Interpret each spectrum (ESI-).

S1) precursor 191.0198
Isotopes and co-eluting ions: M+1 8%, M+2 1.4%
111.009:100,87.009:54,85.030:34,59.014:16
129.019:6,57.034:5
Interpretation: [M-H]- of Citric acid (C6H8O7); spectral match. O=C(O)CC(O)(CC(=O)O)C(=O)O. It comes off at 13.6 min. Collision energy 40.
Peaks:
- 57.034 C3H5O-
- 59.014 C2H3O2- acetate or sugar cross-ring ion
- 85.030 C4H5O2-
- 87.009 C3H3O3-
- 111.009 C5H3O3- loss of CH4O4
- 129.019 C5H5O4- loss of CH2O3

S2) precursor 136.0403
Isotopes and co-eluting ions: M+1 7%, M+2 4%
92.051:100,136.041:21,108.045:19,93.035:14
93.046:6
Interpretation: C7H6NO2-; most likely C7H7NO2 as [M-H]-. No structure assigned. Estimated probability 0.98. It comes off at 18.1 min. Collision energy 40.
Peaks:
- 92.051 C6H6N- loss of CO2
- 93.035 C6H5O- loss of HNCO
- 108.045 C6H6NO- loss of CO
- 136.041 C7H6NO2- (precursor)
Possible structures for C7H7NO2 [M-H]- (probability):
- 2-Aminobenzoic acid, Nc1ccccc1C(=O)O, p=0.05
- N-hydroxy-N-phenylformamide, O=CN(O)c1ccccc1, p=0.03
- 4-aminobenzoic acid, Nc1ccc(C(=O)O)cc1, p=0.03
- not listed, p=0.89

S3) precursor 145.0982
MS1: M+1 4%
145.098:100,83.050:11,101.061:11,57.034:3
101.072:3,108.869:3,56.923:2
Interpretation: C6H13N2O2-; most likely C6H14N2O2 as [M-H]-. No structure assigned. Estimated probability 0.97. It comes off at 14.4 min. Collision energy 40.
Peaks:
- 57.034 C3H5O- loss of C3H8N2O
- 83.050 C5H7O- loss of CH6N2O
- 101.061 C5H9O2- loss of CH4N2
- 101.072 C4H9N2O- loss of C2H4O
- 145.098 C6H13N2O2- (precursor)

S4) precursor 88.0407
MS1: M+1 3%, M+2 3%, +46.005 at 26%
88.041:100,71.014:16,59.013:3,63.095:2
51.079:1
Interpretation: Composition C3H6NO2-; not identified further. Estimated probability 0.94. It comes off at 14.6 min. Collision energy 40.
Peaks:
- 59.013 C2H3O2- loss of CH3N
- 71.014 C3H3O2- loss of NH3
- 88.041 C3H6NO2- (precursor)

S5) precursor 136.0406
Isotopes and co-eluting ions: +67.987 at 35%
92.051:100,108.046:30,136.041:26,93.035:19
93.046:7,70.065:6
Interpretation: C7H6NO2-; most likely C7H7NO2 as [M-H]-. No structure assigned. Estimated probability 0.98. It comes off at 12.2 min. Collision energy 40.
Peaks:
- 92.051 C6H6N- loss of CO2
- 93.035 C6H5O- loss of HNCO
- 108.046 C6H6NO- loss of CO
- 136.041 C7H6NO2- (precursor)
Possible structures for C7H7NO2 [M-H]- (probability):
- 2-Aminobenzoic acid, Nc1ccccc1C(=O)O, p=0.05
- N-hydroxy-N-phenylformamide, O=CN(O)c1ccccc1, p=0.03
- 4-aminobenzoic acid, Nc1ccc(C(=O)O)cc1, p=0.03
- not listed, p=0.89

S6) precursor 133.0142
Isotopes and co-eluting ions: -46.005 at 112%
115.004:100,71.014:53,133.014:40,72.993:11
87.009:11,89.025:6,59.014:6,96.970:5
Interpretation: Composition C4H5O5-; not identified further. Estimated probability 1.00. It comes off at 13.6 min. Collision energy 40.
Peaks:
- 59.014 C2H3O2- loss of C2H2O3
- 71.014 C3H3O2- loss of CH2O3
- 72.993 C2HO3- loss of C2H4O2
- 87.009 C3H3O3- loss of CH2O2
- 89.025 C3H5O3- loss of CO2
- 115.004 C4H3O4- loss of H2O
- 133.014 C4H5O5- (precursor)

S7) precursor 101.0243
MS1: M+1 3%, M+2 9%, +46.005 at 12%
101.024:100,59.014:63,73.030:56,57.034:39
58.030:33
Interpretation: C4H5O3-; most likely C4H6O3 as [M-H]-. No structure assigned. Estimated probability 0.99. It comes off at 23.5 min. Collision energy 40.
Peaks:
- 57.034 C3H5O- loss of CO2
- 59.014 C2H3O2- loss of C2H2O
- 73.030 C3H5O2- loss of CO
- 101.024 C4H5O3- (precursor)
Possible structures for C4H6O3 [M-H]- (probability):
- 2-Oxobutyric acid, CCC(=O)C(=O)O, p=0.36
- Methylmalonic acid semialdehyde, CC(C=O)C(=O)O, p=0.06
- Methyl pyruvate, COC(=O)C(C)=O, p=0.05
- 3-hydroxybut-2-enoic acid, CC(O)=CC(=O)O, p=0.04
- 1-hydroxybutane-2,3-dione, CC(=O)C(=O)CO (in silico), p=0.03
- not listed, p=0.46

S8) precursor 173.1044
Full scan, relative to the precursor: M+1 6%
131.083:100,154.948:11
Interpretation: [M-H]- of C6H14N4O2: Arginine, NC(N)=NCCCC(N)C(=O)O. Estimated probability 0.91. It comes off at 17.0 min. Collision energy 40.
Peaks:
- 131.083 C5H11N2O2- loss of CH2N2
Possible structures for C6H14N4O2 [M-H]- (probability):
- Arginine, NC(N)=NCCCC(N)C(=O)O, p=0.91
- not listed, p=0.09

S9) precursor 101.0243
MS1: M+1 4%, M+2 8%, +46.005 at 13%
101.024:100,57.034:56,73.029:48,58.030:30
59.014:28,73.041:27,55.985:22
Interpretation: C4H5O3-; most likely C4H6O3 as [M-H]-. No structure assigned. Estimated probability 0.98. It comes off at 21.5 min. Collision energy 40.
Peaks:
- 57.034 C3H5O- loss of CO2
- 59.014 C2H3O2- loss of C2H2O
- 73.029 C3H5O2- loss of CO
- 101.024 C4H5O3- (precursor)
Possible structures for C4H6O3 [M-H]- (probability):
- 2-Oxobutyric acid, CCC(=O)C(=O)O, p=0.36
- Methylmalonic acid semialdehyde, CC(C=O)C(=O)O, p=0.06
- Methyl pyruvate, COC(=O)C(C)=O, p=0.05
- 3-hydroxybut-2-enoic acid, CC(O)=CC(=O)O, p=0.04
- 1-hydroxybutane-2,3-dione, CC(=O)C(=O)CO (in silico), p=0.03
- not listed, p=0.46

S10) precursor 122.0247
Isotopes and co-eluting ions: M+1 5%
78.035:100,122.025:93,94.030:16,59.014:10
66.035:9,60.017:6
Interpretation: No confident match or formula. It comes off at 23.4 min. Collision energy 40.

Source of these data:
Species: Mus musculus
Mass spectrometer: Thermo Q Exactive Orbitrap
Sample: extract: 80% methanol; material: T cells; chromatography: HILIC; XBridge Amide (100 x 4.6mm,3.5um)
